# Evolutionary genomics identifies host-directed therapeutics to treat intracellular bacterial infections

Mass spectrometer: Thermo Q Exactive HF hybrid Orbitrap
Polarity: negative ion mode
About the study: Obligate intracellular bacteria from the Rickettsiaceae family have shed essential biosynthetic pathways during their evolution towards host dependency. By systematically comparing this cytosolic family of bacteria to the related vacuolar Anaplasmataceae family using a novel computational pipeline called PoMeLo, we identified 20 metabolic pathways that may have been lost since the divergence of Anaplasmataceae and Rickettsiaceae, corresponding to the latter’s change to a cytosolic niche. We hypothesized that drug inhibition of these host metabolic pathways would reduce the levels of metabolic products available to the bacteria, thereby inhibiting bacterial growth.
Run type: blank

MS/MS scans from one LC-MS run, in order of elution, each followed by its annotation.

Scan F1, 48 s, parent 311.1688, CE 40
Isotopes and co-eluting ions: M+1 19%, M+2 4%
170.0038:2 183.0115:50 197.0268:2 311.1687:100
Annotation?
Likely formula C17H28O3S ([M-H]-, ion C17H27O3S-).
Structure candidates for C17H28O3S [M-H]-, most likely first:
  4-undecan-3-ylbenzenesulfonic acid, CCCCCCCCC(CC)c1ccc(S(=O)(=O)O)cc1: 0.13
  4-undecan-6-ylbenzenesulfonic acid, CCCCCC(CCCCC)c1ccc(S(=O)(=O)O)cc1: 0.11
  C11-LAS, CCCCCCC(CCCC)c1ccc(S(=O)(=O)O)cc1: 0.07
  4-undecan-2-ylbenzenesulfonic acid, CCCCCCCCCC(C)c1ccc(S(=O)(=O)O)cc1: 0.07
  not listed: 0.62
Peaks:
  311.1687 C17H27O3S- precursor
  183.0115 C8H7O3S-

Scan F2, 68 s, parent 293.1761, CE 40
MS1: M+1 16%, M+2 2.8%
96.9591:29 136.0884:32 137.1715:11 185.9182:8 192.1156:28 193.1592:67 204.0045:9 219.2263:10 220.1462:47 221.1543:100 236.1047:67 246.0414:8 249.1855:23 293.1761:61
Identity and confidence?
The ion is best explained as C17H25O4-.
Peaks:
  293.1761 C17H25O4- precursor
  249.1855 C16H25O2- (CO2 lost)
  236.1047 C13H16O4-•
  221.1543 C14H21O2- (C3H4O2 lost)
  220.1462 C14H20O2-•
  193.1592 C13H21O-
  192.1156 C12H16O2-•
  136.0884 C9H12O-•

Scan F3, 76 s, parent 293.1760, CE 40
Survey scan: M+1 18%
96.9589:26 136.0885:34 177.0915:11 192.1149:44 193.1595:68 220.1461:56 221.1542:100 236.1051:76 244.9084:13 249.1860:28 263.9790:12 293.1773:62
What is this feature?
The ion is best explained as C17H25O4-.
Peaks:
  293.1773 C17H25O4- precursor
  249.1860 C16H25O2- (CO2 lost)
  236.1051 C13H16O4-•
  221.1542 C14H21O2- (C3H4O2 lost)
  220.1461 C14H20O2-•
  193.1595 C13H21O-
  192.1149 C12H16O2-•
  177.0915 C11H13O2-
  136.0885 C9H12O-•

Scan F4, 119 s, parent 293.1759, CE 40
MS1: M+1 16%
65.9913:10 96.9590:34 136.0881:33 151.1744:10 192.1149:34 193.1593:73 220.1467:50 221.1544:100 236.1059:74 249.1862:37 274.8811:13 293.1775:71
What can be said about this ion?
Precursor ion composition C17H25O4-; no structure assigned.
Peaks:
  293.1775 C17H25O4- precursor
  249.1862 C16H25O2- (CO2 lost)
  236.1059 C13H16O4-•
  221.1544 C14H21O2- (C3H4O2 lost)
  220.1467 C14H20O2-•
  193.1593 C13H21O-
  192.1149 C12H16O2-•

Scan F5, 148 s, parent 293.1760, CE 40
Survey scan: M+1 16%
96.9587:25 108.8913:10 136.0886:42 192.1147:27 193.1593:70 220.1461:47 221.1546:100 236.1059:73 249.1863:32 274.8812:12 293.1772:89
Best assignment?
Precursor ion composition C17H25O4-; no structure assigned.
Peaks:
  293.1772 C17H25O4- precursor
  249.1863 C16H25O2- (CO2 lost)
  236.1059 C13H16O4-•
  221.1546 C14H21O2- (C3H4O2 lost)
  220.1461 C14H20O2-•
  193.1593 C13H21O-
  192.1147 C12H16O2-•
  136.0886 C9H12O-•

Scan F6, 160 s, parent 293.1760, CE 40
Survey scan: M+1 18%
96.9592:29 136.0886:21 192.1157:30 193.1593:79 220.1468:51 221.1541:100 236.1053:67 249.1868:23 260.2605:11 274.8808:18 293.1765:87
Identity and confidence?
Level 4: C17H25O4-.
Peaks:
  293.1765 C17H25O4- precursor
  249.1868 C16H25O2- (CO2 lost)
  236.1053 C13H16O4-•
  221.1541 C14H21O2- (C3H4O2 lost)
  220.1468 C14H20O2-•
  193.1593 C13H21O-
  192.1157 C12H16O2-•
  136.0886 C9H12O-•

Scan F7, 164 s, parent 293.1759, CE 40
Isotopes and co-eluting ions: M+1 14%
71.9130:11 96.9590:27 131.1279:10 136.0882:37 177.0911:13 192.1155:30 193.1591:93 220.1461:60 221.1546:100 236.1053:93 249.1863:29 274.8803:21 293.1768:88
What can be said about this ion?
Formula only (level 4): ion C17H25O4-; adduct uncertain.
Peaks:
  293.1768 C17H25O4- precursor
  249.1863 C16H25O2- (CO2 lost)
  236.1053 C13H16O4-•
  221.1546 C14H21O2- (C3H4O2 lost)
  220.1461 C14H20O2-•
  193.1591 C13H21O-
  192.1155 C12H16O2-•

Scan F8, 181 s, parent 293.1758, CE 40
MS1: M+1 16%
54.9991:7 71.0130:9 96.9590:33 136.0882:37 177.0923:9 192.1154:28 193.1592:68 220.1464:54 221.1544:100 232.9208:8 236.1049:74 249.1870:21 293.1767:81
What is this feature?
The ion is best explained as C17H25O4-.
Peaks:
  293.1767 C17H25O4- precursor
  249.1870 C16H25O2- (CO2 lost)
  236.1049 C13H16O4-•
  221.1544 C14H21O2- (C3H4O2 lost)
  220.1464 C14H20O2-•
  193.1592 C13H21O-
  192.1154 C12H16O2-•
  177.0923 C11H13O2-
  71.0130 C3H3O2-

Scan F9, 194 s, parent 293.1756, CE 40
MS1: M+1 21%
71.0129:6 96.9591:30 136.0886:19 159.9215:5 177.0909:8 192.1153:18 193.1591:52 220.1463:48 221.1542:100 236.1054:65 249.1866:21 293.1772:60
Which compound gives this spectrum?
The ion is best explained as C17H25O4-.
Peaks:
  293.1772 C17H25O4- precursor
  249.1866 C16H25O2- (CO2 lost)
  236.1054 C13H16O4-•
  221.1542 C14H21O2- (C3H4O2 lost)
  220.1463 C14H20O2-•
  193.1591 C13H21O-
  192.1153 C12H16O2-•
  136.0886 C9H12O-•
  71.0129 C3H3O2-

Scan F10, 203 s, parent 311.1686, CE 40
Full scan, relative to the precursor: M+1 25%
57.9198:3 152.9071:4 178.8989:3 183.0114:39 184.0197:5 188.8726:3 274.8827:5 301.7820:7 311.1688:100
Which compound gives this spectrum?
Likely formula C17H28O3S ([M-H]-, ion C17H27O3S-).
Structure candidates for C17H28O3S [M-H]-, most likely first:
  4-undecan-2-ylbenzenesulfonic acid, CCCCCCCCCC(C)c1ccc(S(=O)(=O)O)cc1: 0.08
  4-undecan-3-ylbenzenesulfonic acid, CCCCCCCCC(CC)c1ccc(S(=O)(=O)O)cc1: 0.06
  not listed: 0.86
Peaks:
  311.1688 C17H27O3S- precursor
  184.0197 C8H8O3S-•
  183.0114 C8H7O3S-

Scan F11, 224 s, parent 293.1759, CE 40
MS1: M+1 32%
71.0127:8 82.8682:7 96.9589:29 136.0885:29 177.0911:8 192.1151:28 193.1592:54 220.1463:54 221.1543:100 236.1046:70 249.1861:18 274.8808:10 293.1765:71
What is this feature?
Level 4: C17H25O4-.
Peaks:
  293.1765 C17H25O4- precursor
  249.1861 C16H25O2- (CO2 lost)
  236.1046 C13H16O4-•
  221.1543 C14H21O2- (C3H4O2 lost)
  220.1463 C14H20O2-•
  193.1592 C13H21O-
  192.1151 C12H16O2-•
  136.0885 C9H12O-•

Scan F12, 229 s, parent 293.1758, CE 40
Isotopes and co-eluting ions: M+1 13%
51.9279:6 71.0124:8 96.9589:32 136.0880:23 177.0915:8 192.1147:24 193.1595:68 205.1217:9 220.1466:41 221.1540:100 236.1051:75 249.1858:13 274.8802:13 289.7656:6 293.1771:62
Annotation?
Formula only (level 4): ion C17H25O4-; adduct uncertain.
Peaks:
  293.1771 C17H25O4- precursor
  249.1858 C16H25O2- (CO2 lost)
  236.1051 C13H16O4-•
  221.1540 C14H21O2- (C3H4O2 lost)
  220.1466 C14H20O2-•
  193.1595 C13H21O-
  192.1147 C12H16O2-•
  177.0915 C11H13O2-

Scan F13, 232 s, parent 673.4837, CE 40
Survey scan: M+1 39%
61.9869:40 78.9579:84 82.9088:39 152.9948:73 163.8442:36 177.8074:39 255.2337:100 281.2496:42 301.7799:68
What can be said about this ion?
Level 3: PA 16:0_18:1 | C37H71O8P | [M-H]-. Double-bond positions are not determined.
Peaks:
  281.2496 C18H33O2-
  255.2337 C16H31O2-

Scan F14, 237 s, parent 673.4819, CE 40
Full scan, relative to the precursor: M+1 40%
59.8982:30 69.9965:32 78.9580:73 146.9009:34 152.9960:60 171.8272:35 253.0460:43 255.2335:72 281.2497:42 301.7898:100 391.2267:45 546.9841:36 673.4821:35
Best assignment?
Head-group and chain ions give phosphatidic acid: PA 16:0_18:1, C37H71O8P, [M-H]-.
Peaks:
  673.4821 C37H70O8P- precursor
  391.2267 C19H36O6P-
  281.2497 C18H33O2-
  255.2335 C16H31O2-
  152.9960 C3H6O5P-

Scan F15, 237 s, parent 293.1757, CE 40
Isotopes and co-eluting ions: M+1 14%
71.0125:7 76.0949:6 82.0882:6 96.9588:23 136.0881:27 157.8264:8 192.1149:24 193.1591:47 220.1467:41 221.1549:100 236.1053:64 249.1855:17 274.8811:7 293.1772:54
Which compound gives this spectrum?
Level 4: C17H25O4-.
Peaks:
  293.1772 C17H25O4- precursor
  249.1855 C16H25O2- (CO2 lost)
  236.1053 C13H16O4-•
  221.1549 C14H21O2- (C3H4O2 lost)
  220.1467 C14H20O2-•
  193.1591 C13H21O-
  192.1149 C12H16O2-•

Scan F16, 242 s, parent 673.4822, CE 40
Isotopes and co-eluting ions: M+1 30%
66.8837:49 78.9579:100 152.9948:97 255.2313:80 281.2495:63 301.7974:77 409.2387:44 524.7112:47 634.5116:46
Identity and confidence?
Fragments are those of a phosphatidic acid. Mass fits PA 16:0_18:1, C37H71O8P, as [M-H]-. Double-bond positions are not determined.
Peaks:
  281.2495 C18H33O2-

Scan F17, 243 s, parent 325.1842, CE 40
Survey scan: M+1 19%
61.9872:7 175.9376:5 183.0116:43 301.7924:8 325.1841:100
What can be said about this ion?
Ion formula C18H29O3S-; adduct and structure open.
Peaks:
  325.1841 C18H29O3S- precursor
  183.0116 C8H7O3S-

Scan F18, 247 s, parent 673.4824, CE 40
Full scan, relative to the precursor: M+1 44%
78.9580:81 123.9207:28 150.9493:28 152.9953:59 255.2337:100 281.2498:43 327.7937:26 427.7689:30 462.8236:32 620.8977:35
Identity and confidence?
PA 16:0_18:1, C37H71O8P, [M-H]-; phosphatidic acid by its class-specific fragments. Double-bond positions are not determined.
Peaks:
  255.2337 C16H31O2-
  152.9953 C3H6O5P-

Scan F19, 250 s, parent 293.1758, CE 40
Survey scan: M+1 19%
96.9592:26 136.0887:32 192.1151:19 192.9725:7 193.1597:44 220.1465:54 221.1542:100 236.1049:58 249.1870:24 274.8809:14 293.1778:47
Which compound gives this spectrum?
The ion is best explained as C17H25O4-.
Peaks:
  293.1778 C17H25O4- precursor
  249.1870 C16H25O2- (CO2 lost)
  236.1049 C13H16O4-•
  221.1542 C14H21O2- (C3H4O2 lost)
  220.1465 C14H20O2-•
  193.1597 C13H21O-
  192.1151 C12H16O2-•
  136.0887 C9H12O-•

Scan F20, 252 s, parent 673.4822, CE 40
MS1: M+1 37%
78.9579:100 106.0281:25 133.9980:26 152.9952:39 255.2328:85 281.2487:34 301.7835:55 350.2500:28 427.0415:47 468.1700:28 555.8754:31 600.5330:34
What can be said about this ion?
phosphatidic acid; PA 16:0_18:1; C37H71O8P; [M-H]-.
Peaks:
  281.2487 C18H33O2-
  255.2328 C16H31O2-
  152.9952 C3H6O5P-

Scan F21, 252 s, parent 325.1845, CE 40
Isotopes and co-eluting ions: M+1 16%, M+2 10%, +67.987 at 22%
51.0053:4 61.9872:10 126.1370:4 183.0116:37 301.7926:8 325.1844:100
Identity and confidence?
Ion formula C18H29O3S-; adduct and structure open.
Peaks:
  325.1844 C18H29O3S- precursor
  183.0116 C8H7O3S-

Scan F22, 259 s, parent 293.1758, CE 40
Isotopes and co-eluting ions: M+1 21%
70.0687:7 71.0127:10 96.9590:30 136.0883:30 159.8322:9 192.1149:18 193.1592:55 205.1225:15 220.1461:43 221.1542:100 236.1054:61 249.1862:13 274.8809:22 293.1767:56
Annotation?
Formula only (level 4): ion C17H25O4-; adduct uncertain.
Peaks:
  293.1767 C17H25O4- precursor
  249.1862 C16H25O2- (CO2 lost)
  236.1054 C13H16O4-•
  221.1542 C14H21O2- (C3H4O2 lost)
  220.1461 C14H20O2-•
  205.1225 C13H17O2- (C4H8O2 lost)
  193.1592 C13H21O-
  192.1149 C12H16O2-•

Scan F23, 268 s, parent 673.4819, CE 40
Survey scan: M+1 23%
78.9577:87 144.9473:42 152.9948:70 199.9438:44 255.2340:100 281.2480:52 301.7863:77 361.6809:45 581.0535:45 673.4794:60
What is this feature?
phosphatidic acid; PA 16:0_18:1; C37H71O8P; [M-H]-.
Peaks:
  673.4794 C37H70O8P- precursor
  281.2480 C18H33O2-

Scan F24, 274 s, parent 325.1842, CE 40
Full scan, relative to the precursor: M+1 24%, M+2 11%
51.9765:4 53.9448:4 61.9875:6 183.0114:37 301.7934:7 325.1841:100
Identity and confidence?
Ion formula C18H29O3S-; adduct and structure open.
Peaks:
  325.1841 C18H29O3S- precursor
  183.0114 C8H7O3S-

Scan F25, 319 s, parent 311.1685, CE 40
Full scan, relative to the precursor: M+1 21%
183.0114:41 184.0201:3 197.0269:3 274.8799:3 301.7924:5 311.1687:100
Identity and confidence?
Likely formula C17H28O3S ([M-H]-, ion C17H27O3S-).
Structure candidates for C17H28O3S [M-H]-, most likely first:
  4-undecan-3-ylbenzenesulfonic acid, CCCCCCCCC(CC)c1ccc(S(=O)(=O)O)cc1: 0.13
  4-undecan-6-ylbenzenesulfonic acid, CCCCCC(CCCCC)c1ccc(S(=O)(=O)O)cc1: 0.11
  C11-LAS, CCCCCCC(CCCC)c1ccc(S(=O)(=O)O)cc1: 0.07
  4-undecan-2-ylbenzenesulfonic acid, CCCCCCCCCC(C)c1ccc(S(=O)(=O)O)cc1: 0.07
  not listed: 0.62
Peaks:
  311.1687 C17H27O3S- precursor
  197.0269 C9H9O3S-
  183.0114 C8H7O3S-

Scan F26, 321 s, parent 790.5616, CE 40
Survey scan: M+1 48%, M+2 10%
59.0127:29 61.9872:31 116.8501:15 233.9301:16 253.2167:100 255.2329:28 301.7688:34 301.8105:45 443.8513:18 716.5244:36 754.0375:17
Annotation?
Fragments are those of a phosphatidylcholine. Mass fits PC 16:0_16:1, C40H78NO8P, as [M+CH3COO]-. Double-bond positions are not determined.
Peaks:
  716.5244 C39H75NO8P- (C3H6O2 lost)
  255.2329 C16H31O2-
  253.2167 C16H29O2-

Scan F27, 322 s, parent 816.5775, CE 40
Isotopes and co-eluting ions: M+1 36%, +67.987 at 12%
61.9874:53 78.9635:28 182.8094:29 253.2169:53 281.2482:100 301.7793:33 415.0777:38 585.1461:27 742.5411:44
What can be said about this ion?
Fragments are those of a phosphatidylcholine. Mass fits PC 16:1_18:1, C42H80NO8P, as [M+CH3COO]-. Chain lengths come from the fragments; sn-positions and double-bond positions are open.
Peaks:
  742.5411 C41H77NO8P- (C3H6O2 lost)
  281.2482 C18H33O2-
  253.2169 C16H29O2-

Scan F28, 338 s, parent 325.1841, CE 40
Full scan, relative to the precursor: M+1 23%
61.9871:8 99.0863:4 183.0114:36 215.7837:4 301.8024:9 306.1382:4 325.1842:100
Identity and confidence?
Ion formula C18H29O3S-; adduct and structure open.
Peaks:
  325.1842 C18H29O3S- precursor
  183.0114 C8H7O3S-

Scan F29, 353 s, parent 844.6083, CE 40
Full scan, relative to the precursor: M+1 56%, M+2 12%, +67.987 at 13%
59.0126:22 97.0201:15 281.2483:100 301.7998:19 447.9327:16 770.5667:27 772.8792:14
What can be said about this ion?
Head-group and chain ions give phosphatidylcholine: PC 18:1_18:1, C44H84NO8P, [M+CH3COO]-.
Peaks:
  281.2483 C18H33O2-
